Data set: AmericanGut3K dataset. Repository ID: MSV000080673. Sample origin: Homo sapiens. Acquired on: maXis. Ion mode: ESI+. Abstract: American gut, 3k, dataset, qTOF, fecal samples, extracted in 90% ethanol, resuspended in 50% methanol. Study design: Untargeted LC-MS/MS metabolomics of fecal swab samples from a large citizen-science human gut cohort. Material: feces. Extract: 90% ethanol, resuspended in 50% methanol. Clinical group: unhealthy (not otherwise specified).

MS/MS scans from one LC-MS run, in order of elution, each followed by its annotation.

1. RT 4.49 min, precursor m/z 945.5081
strong (>30%): 357.277 [C24H37O2+] 358.282
medium (5-30%): 121.101 [C9H13+] 243.205 339.262 359.289 375.290 376.286 749.566 767.576
weak (<5%): 89.061 215.180 [C16H23+] 229.191 275.208 299.156 357.222 406.948 433.321 549.406 811.526 847.536 [C48H79O10S+] 848.416 848.549 943.799
-> Ion formula C48H81O14S2+; adduct and structure open. Likely class: Steroids and steroid derivatives.
Candidates for C24H40O7S [2M+H]+, with the chance of each: 0.13 Ursodeoxycholic acid 3-sulfate, CC(CCC(=O)O)C1CCC2C3C(O)CC4CC(OS(=O)(=O)O)CCC4(C)C3CCC12C; 0.12 CC(CCC(=O)O)C1CCC2C3CCC4CC(OS(=O)(=O)O)CCC4(C)C3CC(O)C12C; 0.06 deoxycholic acid 12-sulfate, CC(CCC(=O)O)C1CCC2C3CCC4CC(O)CCC4(C)C3CC(OS(=O)(=O)O)C12C; 0.04 Chenodeoxycholic acid sulfate, CC(CCC(=O)O)C1CCC2C3C(OS(=O)(=O)O)CC4CC(O)CCC4(C)C3CCC12C; 0.65 something else

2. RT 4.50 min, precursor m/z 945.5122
strong (>30%): 357.278 [C24H37O2+] 358.281
medium (5-30%): 221.151 247.170 [C16H23O2+] 339.264 375.293 [C21H43O3S+] 749.563 767.598 847.539 [C48H79O10S+] 848.546
weak (<5%): 124.083 161.132 [C12H17+] 177.117 184.971 248.176 455.247 474.253 501.211 892.336 941.535
-> Ion formula C48H81O14S2+; adduct and structure open. Likely class: Steroids and steroid derivatives.
Candidates for C24H40O7S [2M+H]+, with the chance of each: 0.13 Ursodeoxycholic acid 3-sulfate, CC(CCC(=O)O)C1CCC2C3C(O)CC4CC(OS(=O)(=O)O)CCC4(C)C3CCC12C; 0.12 CC(CCC(=O)O)C1CCC2C3CCC4CC(OS(=O)(=O)O)CCC4(C)C3CC(O)C12C; 0.06 deoxycholic acid 12-sulfate, CC(CCC(=O)O)C1CCC2C3CCC4CC(O)CCC4(C)C3CC(OS(=O)(=O)O)C12C; 0.04 Chenodeoxycholic acid sulfate, CC(CCC(=O)O)C1CCC2C3C(OS(=O)(=O)O)CC4CC(O)CCC4(C)C3CCC12C; 0.65 something else

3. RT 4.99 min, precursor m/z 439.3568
strong (>30%): 421.346 [C30H45O+] 439.357 [C30H47O2+ (precursor)]
medium (5-30%): 95.083 107.082 109.100 119.085 [C9H11+] 121.100 123.116 [C9H15+] 133.099 135.116 [C10H15+] 145.100 [C11H13+] 147.117 [C11H15+] 149.129 157.101 [C12H13+] 159.116 [C12H15+] 161.131 [C12H17+] 173.130 177.163 [C13H21+] 189.163 [C14H21+] 191.176 199.148 [C15H19+] 201.162 203.181 207.170 213.162 [C16H21+] 215.179 [C16H23+] 219.170 245.187 255.211 [C19H27+] 287.231 409.346 [C29H45O+] 422.355 [C30H46O+•]
weak (<5%): 175.146 185.130 187.143 217.150
-> Ion formula C30H47O2+; adduct and structure open.

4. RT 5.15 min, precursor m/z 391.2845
strong (>30%): 309.256 [C23H33+] 355.263 [C24H35O2+] 373.273 [C24H37O3+] 374.272
medium (5-30%): 121.101 [C9H13+] 125.094 134.106 140.077 143.088 145.100 161.141 162.134 177.168 189.098 202.014 205.154 212.866 213.157 215.157 216.178 225.160 229.123 255.205 290.242 301.113 310.263 315.219 337.244 339.233 356.265 357.281 375.231 385.190 388.229 389.254 391.286 [C24H39O4+ (precursor)]
-> Ion formula C24H39O4+; adduct and structure open. Likely class: Steroids and steroid derivatives.

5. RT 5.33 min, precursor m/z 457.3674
strong (>30%): 175.145 189.164 [C14H21+] 201.162 [C15H21+] 205.157 [C14H21O+] 207.172 233.188 421.344 [C30H45O+] 439.357 [C30H47O2+] 457.365 [C30H49O3+ (precursor)]
medium (5-30%): 95.084 119.086 [C9H11+] 121.100 123.116 [C9H15+] 135.116 [C10H15+] 145.098 149.130 159.116 [C12H15+] 163.147 [C12H19+] 173.130 176.149 185.131 [C14H17+] 187.146 193.157 199.148 [C15H19+] 203.179 [C15H23+] 205.198 206.165 219.174 [C15H23O+] 221.187 234.191 243.209 [C18H27+] 259.210 409.345 [C29H45O+] 422.352 [C30H46O+•] 427.357 [C29H47O2+] 440.362
-> Ion formula C30H49O3+; adduct and structure open. May be an in-source fragment.

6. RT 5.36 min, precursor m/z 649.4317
strong (>30%): 175.058 439.356 [C30H47O2+] 457.366 [C30H49O3+] 458.376 [C30H50O3+•]
medium (5-30%): 97.027 [C5H5O2+] 115.036 135.117 [C10H15+] 137.096 [C9H13O+] 145.100 [C11H13+] 159.112 165.088 175.154 176.055 189.166 233.183 283.237 335.164 [C22H23O3+] 336.165 381.312 399.330 421.341 440.361
weak (<5%): 125.034 131.084 [C10H11+] 151.111 [C10H15O+] 155.105 [C9H15O2+] 186.087 187.148 [C14H19+] 193.160 198.129 203.177 217.153 363.179 [C20H27O6+] 441.353 634.358 645.638
-> Ion formula C37H61O9+; adduct and structure open.

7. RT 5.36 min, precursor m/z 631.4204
strong (>30%): 115.037 175.061 [C7H11O5+] 421.345 [C30H45O+] 439.356 [C30H47O2+]
medium (5-30%): 81.069 [C6H9+] 85.030 111.079 [C7H11O+] 131.084 [C10H11+] 132.088 135.119 137.046 141.013 157.046 173.132 [C13H17+] 176.061 189.163 [C14H21+] 191.175 193.075 199.153 210.113 217.191 221.185 235.208 247.205 [C17H27O+] 253.185 279.231 [C18H31O2+] 422.309 422.369 423.368 440.363 [C30H48O2+•] 441.362 444.284 457.372 557.297 603.467 610.450
-> Ion formula C37H59O8+; adduct and structure open. Likely class: Prenol lipids.

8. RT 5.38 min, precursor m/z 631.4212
strong (>30%): 175.061 [C7H11O5+] 439.357 [C30H47O2+]
medium (5-30%): 89.058 97.028 [C5H5O2+] 115.035 121.003 121.105 124.080 133.104 151.070 171.113 177.013 177.061 187.134 189.164 [C14H21+] 190.046 205.099 207.052 210.121 215.178 [C16H23+] 220.170 227.178 [C17H23+] 232.129 241.193 247.200 251.177 271.163 284.070 288.112 328.187 345.151 421.341 422.352 440.355 623.362 631.430
-> Ion formula C37H59O8+; adduct and structure open.

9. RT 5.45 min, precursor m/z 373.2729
strong (>30%): 337.250 [C24H33O+] 355.261 [C24H35O2+] 373.275 [C24H37O3+ (precursor)]
medium (5-30%): 105.067 119.081 121.095 135.116 [C10H15+] 139.007 139.116 147.111 157.102 159.116 [C12H15+] 199.146 213.160 214.165 225.166 227.178 [C17H23+] 235.177 237.162 245.151 285.218 297.220 [C21H29O+] 300.199 311.272 [C23H35+] 335.168 338.251 339.267 349.005 356.262 357.275 371.157
weak (<5%): 83.048 [C5H7O+] 169.099 173.099 201.127 [C14H17O+] 355.342
-> Ion formula C24H37O3+; adduct and structure open. Likely class: Steroids and steroid derivatives.

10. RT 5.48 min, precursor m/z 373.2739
strong (>30%): 337.253 [C24H33O+] 355.263 [C24H35O2+] 373.274 [C24H37O3+ (precursor)]
medium (5-30%): 93.069 [C7H9+] 109.102 [C8H13+] 137.097 [C9H13O+] 159.116 [C12H15+] 161.135 189.167 229.158 [C16H21O+] 243.168 261.184 [C17H25O2+] 285.220 [C20H29O+] 319.242 [C24H31+] 334.291 337.219 338.256 356.267 357.266 371.159
weak (<5%): 81.068 119.084 133.100 [C10H13+] 142.080 169.160 191.082 194.132 211.149 [C16H19+] 221.150 222.089 245.156 246.200 247.171 335.169 354.696 371.235
-> Ion formula C24H37O3+; adduct and structure open. Likely class: Steroids and steroid derivatives.

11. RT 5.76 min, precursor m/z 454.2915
strong (>30%): 313.273 [C19H37O3+]
medium (5-30%): 85.100 [C6H13+] 91.053 94.072 95.086 [C7H11+] 99.117 [C7H15+] 109.103 125.099 134.103 135.117 [C10H15+] 138.086 173.130 185.026 215.959 216.076 239.231 282.007 290.215 297.217 [C14H34O4P+] 303.681 311.253 314.275 379.300 391.206 419.336 424.363 429.143 435.320 437.289 437.330 438.341 454.293 [C21H45NO7P+ (precursor)]
weak (<5%): 107.088 166.068 178.112 183.114 [C7H20O3P+]
-> Level 3: LPE 16:0 | C21H44NO7P | [M+H]+.

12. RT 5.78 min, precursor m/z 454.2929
strong (>30%): 313.276
medium (5-30%): 87.043 [C4H7O2+] 95.083 98.977 99.081 [C6H11O+] 107.073 107.085 [C8H11+] 121.105 123.099 161.133 [C12H17+] 165.090 [C10H13O2+] 167.073 175.134 177.128 [C12H17O+] 185.097 211.154 224.975 289.208 294.213 311.257 [C19H35O3+] 314.278 353.794 383.154 383.225 385.182 393.272 397.214 398.333 417.174 419.142 425.176 440.288 451.251 451.342 452.216 452.302
-> Fragments are those of a lysophosphatidylethanolamine. Mass fits LPE 16:0, C21H44NO7P, as [M+H]+.
